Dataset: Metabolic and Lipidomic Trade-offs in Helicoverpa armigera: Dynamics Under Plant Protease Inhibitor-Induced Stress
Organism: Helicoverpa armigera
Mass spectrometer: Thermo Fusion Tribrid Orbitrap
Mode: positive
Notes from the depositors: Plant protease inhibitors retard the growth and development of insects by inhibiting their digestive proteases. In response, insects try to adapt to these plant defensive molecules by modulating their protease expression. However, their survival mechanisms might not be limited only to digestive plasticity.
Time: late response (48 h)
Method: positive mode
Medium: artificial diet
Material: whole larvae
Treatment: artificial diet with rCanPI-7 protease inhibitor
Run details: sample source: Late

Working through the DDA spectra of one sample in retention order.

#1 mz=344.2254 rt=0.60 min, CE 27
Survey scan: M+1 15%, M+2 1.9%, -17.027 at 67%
89.059	100 [C4H9O2+ (*CCOCCO)]
133.085	76 [C6H13O3+ (*CCOCCOCCO)]
177.111	13 [C8H17O4+ (*CCOCCOCCOCCO)]
327.199	7 [C14H31O8+ (NH3 lost)]
What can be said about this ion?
heptaethylene glycol, OCCOCCOCCOCCOCCOCCOCCO; C14H30O8, [M+NH4]+. No standard was run.
Chance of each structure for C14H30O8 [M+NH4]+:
0.96 heptaethylene glycol, OCCOCCOCCOCCOCCOCCOCCO
0.04 other

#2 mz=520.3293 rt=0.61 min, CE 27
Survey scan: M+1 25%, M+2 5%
87.044	8 [C4H7O2+]
89.059	99 [C4H9O2+ (*CCOCCO)]
131.069	4 [C6H11O3+]
133.085	100 [C6H13O3+ (*CCOCCOCCO)]
177.111	26 [C8H17O4+ (*CCOCCOCCOCCO)]
221.137	4 [C10H21O5+ (*CCOCCOCCOCCOCCO)]
503.303	6 [C22H47O12+ (NH3 lost)]
What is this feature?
Level 2: undecaethylene glycol | C22H46O12 | [M+NH4]+ | OCCOCCOCCOCCOCCOCCOCCOCCOCCOCCOCCO

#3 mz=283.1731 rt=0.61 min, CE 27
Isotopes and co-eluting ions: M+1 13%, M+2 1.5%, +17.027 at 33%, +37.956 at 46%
89.059	100 [C4H9O2+ (C8H18O5 lost)]
133.085	27 [C6H13O3+ (C6H14O4 lost)]
What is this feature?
Composition C12H27O7+; not identified further. Possibly formed in the source.

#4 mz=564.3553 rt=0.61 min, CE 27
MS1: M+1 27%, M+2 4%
87.044	10 [C4H7O2+]
89.059	99 [C4H9O2+ (*CCOCCO)]
131.069	6 [C6H11O3+]
133.085	100 [C6H13O3+ (*CCOCCOCCO)]
175.095	4 [C8H15O4+]
177.111	26 [C8H17O4+ (*CCOCCOCCOCCO)]
221.137	4 [C10H21O5+ (*CCOCCOCCOCCOCCO)]
547.329	4 [C24H51O13+ (NH3 lost)]
Which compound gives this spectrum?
Level 2: dodecaethylene glycol | C24H50O13 | [M+NH4]+ | C(COCCO)OCCOCCOCCOCCOCCOCCOCCOCCOCCOCCO

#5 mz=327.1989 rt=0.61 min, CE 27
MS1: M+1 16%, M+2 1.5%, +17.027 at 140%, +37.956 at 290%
89.059	100 [C4H9O2+ (*CCOCCO)]
133.085	44 [C6H13O3+ (*CCOCCOCCO)]
177.111	4
Which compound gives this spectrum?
heptaethylene glycol, OCCOCCOCCOCCOCCOCCOCCO; C14H30O8, [M+H]+. No standard was run.
Chance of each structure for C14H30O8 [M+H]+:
0.98 heptaethylene glycol, OCCOCCOCCOCCOCCOCCOCCO
0.02 other

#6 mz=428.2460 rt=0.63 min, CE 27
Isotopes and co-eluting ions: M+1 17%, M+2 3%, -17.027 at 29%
87.044	43 [C4H7O2+]
89.059	100 [C4H9O2+]
99.044	36 [C5H7O2+]
111.043	43 [C6H7O2+]
129.054	18 [C6H9O3+]
131.069	18 [C6H11O3+]
133.085	86 [C6H13O3+]
155.069	38 [C8H11O3+]
173.080	37 [C8H13O4+]
177.111	16 [C8H17O4+]
184.072	12 [C9H12O4+•]
217.106	21 [C10H17O5+]
261.131	15
411.220	39 [C18H35O10+ (NH3 lost)]
Which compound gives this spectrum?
Ion C18H38NO10+, likely [M+NH4]+ of C18H34O10; structure open.

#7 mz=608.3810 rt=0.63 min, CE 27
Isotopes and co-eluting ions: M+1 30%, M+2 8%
86.096	3
87.044	12 [C4H7O2+]
89.059	100 [C4H9O2+]
116.070	4
131.069	5 [C6H11O3+]
132.101	7
133.085	99 [C6H13O3+]
175.095	3
177.111	23 [C8H17O4+]
213.122	4
221.137	4
591.356	3
Best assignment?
Composition C26H58NO14+; not identified further.

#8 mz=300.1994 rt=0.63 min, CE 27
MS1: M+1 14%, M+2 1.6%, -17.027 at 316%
89.059	100 [C4H9O2+ (*CCOCCO)]
133.085	59 [C6H13O3+ (*CCOCCOCCO)]
177.111	10
283.173	7 [C12H27O7+ (NH3 lost)]
Annotation?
Hexaethylene glycol, OCCOCCOCCOCCOCCOCCO; C12H26O7, [M+NH4]+. No standard was run.
Chance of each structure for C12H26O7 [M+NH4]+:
0.94 Hexaethylene glycol, OCCOCCOCCOCCOCCOCCO
0.06 other

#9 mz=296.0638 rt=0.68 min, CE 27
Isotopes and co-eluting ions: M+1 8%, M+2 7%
86.096	17 [C5H12N+]
104.106	100 [C5H14NO+ choline]
236.991	17 [C5H11KO6P+ (*CCOP(=O)([O-])OCC(O)CO)]
242.064	6
296.064	5 [C8H20KNO6P+ precursor]
What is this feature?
Glycero-3-phosphocholine, C[N+](C)(C)CCOP(=O)([O-])OCC(O)CO; C8H20NO6P, [M+K]+. No standard was run.
Chance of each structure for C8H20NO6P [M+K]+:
0.95 Glycero-3-phosphocholine, C[N+](C)(C)CCOP(=O)([O-])OCC(O)CO
0.05 other

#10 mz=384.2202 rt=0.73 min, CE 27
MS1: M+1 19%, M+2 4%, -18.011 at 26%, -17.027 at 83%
87.044	49 [C4H7O2+]
89.059	100 [C4H9O2+]
99.044	33 [C5H7O2+]
111.044	39 [C6H7O2+]
129.054	34 [C6H9O3+]
129.090	22 [C7H13O2+]
133.085	84 [C6H13O3+]
155.069	28 [C8H11O3+]
173.080	64 [C8H13O4+]
177.111	13 [C8H17O4+]
184.072	25 [C9H12O4+•]
195.121	11 [C8H19O5+ (C8H15NO4 lost)]
217.105	18
367.194	44 [C16H31O9+ (NH3 lost)]
Best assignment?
Ion C16H34NO9+, likely [M+NH4]+ of C16H30O9; structure open.
Chance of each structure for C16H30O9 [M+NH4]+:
0.17 OCCOCCOCCOCCOCCOC1COC2C(O)COC12 (in silico)
0.83 other

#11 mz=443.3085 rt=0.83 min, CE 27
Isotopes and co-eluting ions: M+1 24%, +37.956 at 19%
83.060	11 [C4H7N2+]
84.044	26 [C4H6NO+]
95.085	12 [C7H11+]
101.070	16 [C4H9N2O+]
102.054	26 [C4H8NO2+]
109.101	8 [C8H13+]
129.065	100 [C5H9N2O2+]
130.049	82 [C5H8NO3+]
147.075	91 [C5H11N2O3+]
243.209	10 [C18H27+]
261.219	22 [C18H29O+ (C5H14N2O5 lost)]
279.230	55 [C18H31O2+ (C5H12N2O4 lost)]
296.256	13 [C18H34NO2+ (C5H9NO4 lost)]
415.199	8
Annotation?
Ion C23H43N2O6+, likely [M+H]+ of C23H42N2O6; structure open. Class: Carboxylic acids and derivatives.

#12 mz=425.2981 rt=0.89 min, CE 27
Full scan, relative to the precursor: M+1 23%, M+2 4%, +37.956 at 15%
81.069	5 [C6H9+]
83.060	9 [C4H7N2+]
84.044	16 [C4H6NO+]
95.085	7 [C7H11+]
101.070	10 [C4H9N2O+]
102.054	9 [C4H8NO2+]
109.101	3
121.100	5 [C9H13+]
129.065	62 [C5H9N2O2+]
130.049	100 [C5H8NO3+]
135.116	5 [C10H15+]
147.076	60 [C5H11N2O3+]
243.209	4 [C18H27+ (C5H14N2O5 lost)]
261.219	14 [C18H29O+ (C5H12N2O4 lost)]
Best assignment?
Ion C23H41N2O5+, likely [M+H]+ of C23H40N2O5; structure open. Class: Carboxylic acids and derivatives.

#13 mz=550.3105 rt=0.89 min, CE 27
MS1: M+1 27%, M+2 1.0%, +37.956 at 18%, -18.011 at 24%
104.106	8 [C5H14NO+]
184.072	100 [C5H15NO4P+]
550.310	5 [C26H49NO9P+ precursor]
What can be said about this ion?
Composition C26H49NO9P+; not identified further.

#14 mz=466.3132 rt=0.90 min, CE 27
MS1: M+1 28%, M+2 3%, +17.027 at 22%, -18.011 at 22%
158.080	12 [C7H12NO3+ (*C(C)CCC(=O)NCC(=O)O)]
159.116	4 [C12H15+]
199.147	5 [C15H19+]
209.131	15 [C16H17+]
213.162	10 [C16H21+]
225.162	4 [C17H21+]
227.142	15 [C16H19O+]
227.178	7 [C17H23+]
241.193	5 [C18H25+]
319.240	41 [C24H31+ (C2H13NO6 lost)]
337.250	78 [C24H33O+ (C2H11NO5 lost)]
393.084	8
412.282	100 [C26H38NO3+ (3 H2O lost)]
430.292	7 [C26H40NO4+ (2 H2O lost)]
What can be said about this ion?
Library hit: glycocholic acid; C26H43NO6; [M+H]+; C(NC(=O)CCC(C)C1CCC2C3C(O)CC4CC(O)CCC4(C)C3CC(O)C12C)C(=O)O.

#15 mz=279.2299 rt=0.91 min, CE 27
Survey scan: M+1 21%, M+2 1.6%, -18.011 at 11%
81.069	91 [C6H9+ (C12H22O2 lost)]
93.069	20 [C7H9+ (C11H22O2 lost)]
95.085	100 [C7H11+ (C11H20O2 lost)]
107.085	20 [C8H11+ (C10H20O2 lost)]
109.101	47 [C8H13+ (C10H18O2 lost)]
121.100	24 [C9H13+ (C9H18O2 lost)]
123.116	25 [C9H15+ (C9H16O2 lost)]
135.116	21 [C10H15+ (C8H16O2 lost)]
137.132	17 [C10H17+ (C8H14O2 lost)]
147.116	13 [C11H15+ (C7H16O2 lost)]
149.022	35
149.131	17 [C11H17+ (C7H14O2 lost)]
173.131	15
279.230	26 [C18H31O2+ precursor]
Identity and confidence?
Composition C18H31O2+; not identified further.

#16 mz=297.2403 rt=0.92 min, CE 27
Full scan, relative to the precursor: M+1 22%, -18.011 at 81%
81.069	89 [C6H9+]
85.101	31 [C6H13+]
93.069	29 [C7H9+]
95.085	100 [C7H11+]
107.085	27 [C8H11+ (C10H22O3 lost)]
109.101	54 [C8H13+ (C10H20O3 lost)]
113.095	28 [C7H13O+ (C11H20O2 lost)]
121.100	44 [C9H13+ (C9H20O3 lost)]
123.116	40 [C9H15+ (C9H18O3 lost)]
133.100	30 [C10H13+ (C8H20O3 lost)]
135.116	26 [C10H15+ (C8H18O3 lost)]
149.132	26 [C11H17+ (C7H16O3 lost)]
261.219	24 [C18H29O+ (2 H2O lost)]
279.230	36 [C18H31O2+ (H2O lost)]
Annotation?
Composition C18H33O3+; not identified further.

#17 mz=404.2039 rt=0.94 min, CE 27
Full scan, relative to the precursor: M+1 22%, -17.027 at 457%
105.069	100 [C8H9+]
111.043	4
121.064	46 [C8H9O+]
129.054	8 [C6H9O3+]
147.064	8 [C6H11O4+]
Which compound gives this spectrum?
Ion C22H30NO6+, likely [M+NH4]+ of C22H26O6; structure open.
Chance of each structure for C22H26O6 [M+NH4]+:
0.47 Cc1ccc(C2OC3COC(c4ccc(C)cc4)OC3C(C(O)CO)O2)cc1
0.09 Cc1ccc(C2OCC(C(O)C(O)C3COC(c4ccc(C)cc4)O3)O2)cc1
0.04 Cc1ccccc1C1OC2COC(c3ccccc3C)OC2C(C(O)CO)O1
0.03 Cc1ccc(C2OCC(C3OC(c4ccc(C)cc4)OC3C(O)CO)O2)cc1
0.37 other

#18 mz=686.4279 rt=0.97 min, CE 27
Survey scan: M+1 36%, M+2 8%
89.059	5 [C4H9O2+]
133.085	5 [C6H13O3+]
171.137	100 [C10H19O2+]
Identity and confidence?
Ion C32H64NO14+, likely [M+NH4]+ of C32H60O14; structure open.
Chance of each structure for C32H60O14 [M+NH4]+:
0.12 CCCCCCCC(=O)OCCOCCOCCOCCOCCOCCOCCOCCOCCOC(=O)CCCCC(=O)O
0.04 CCCCC(CC)C(=O)OCCOCCOCCOCCOCCOCCOCCOCCOCCOC(=O)CCCCC(=O)O
0.84 other

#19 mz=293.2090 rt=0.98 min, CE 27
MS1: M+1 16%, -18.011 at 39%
81.070	32 [C6H9+]
93.069	37 [C7H9+]
95.049	31 [C6H7O+ (C12H22O2 lost)]
95.085	51 [C7H11+ (C11H18O3 lost)]
107.085	43 [C8H11+ (C10H18O3 lost)]
119.085	36 [C9H11+ (C9H18O3 lost)]
121.100	30 [C9H13+ (C9H16O3 lost)]
131.085	27 [C10H11+ (C8H18O3 lost)]
133.100	35 [C10H13+ (C8H16O3 lost)]
149.095	38 [C10H13O+ (C8H16O2 lost)]
151.111	71 [C10H15O+ (C8H14O2 lost)]
177.126	36 [C12H17O+ (C6H12O2 lost)]
275.198	75 [C18H27O2+ (H2O lost)]
293.209	100 [C18H29O3+ precursor]
Best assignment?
Composition C18H29O3+; not identified further.

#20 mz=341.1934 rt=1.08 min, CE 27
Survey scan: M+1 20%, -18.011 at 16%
83.049	8 [C5H7O+]
101.059	12 [C5H9O2+]
107.049	31 [C7H7O+]
119.070	7 [C5H11O3+]
149.059	34 [C9H9O2+ (C9H20O4 lost)]
159.080	4
161.080	5 [C7H13O4+ (C11H16O2 lost)]
163.111	22 [C11H15O+ (C7H14O5 lost)]
267.121	100 [C14H19O5+ (C4H10O lost)]
323.183	14 [C18H27O5+ (H2O lost)]
What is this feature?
Ion C18H29O6+, likely [M+H]+ of C18H28O6; structure open.
Chance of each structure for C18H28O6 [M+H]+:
0.21 CC(C)(C)c1cc(CCC(=O)OCC(CO)(CO)CO)ccc1O (in silico)
0.79 other
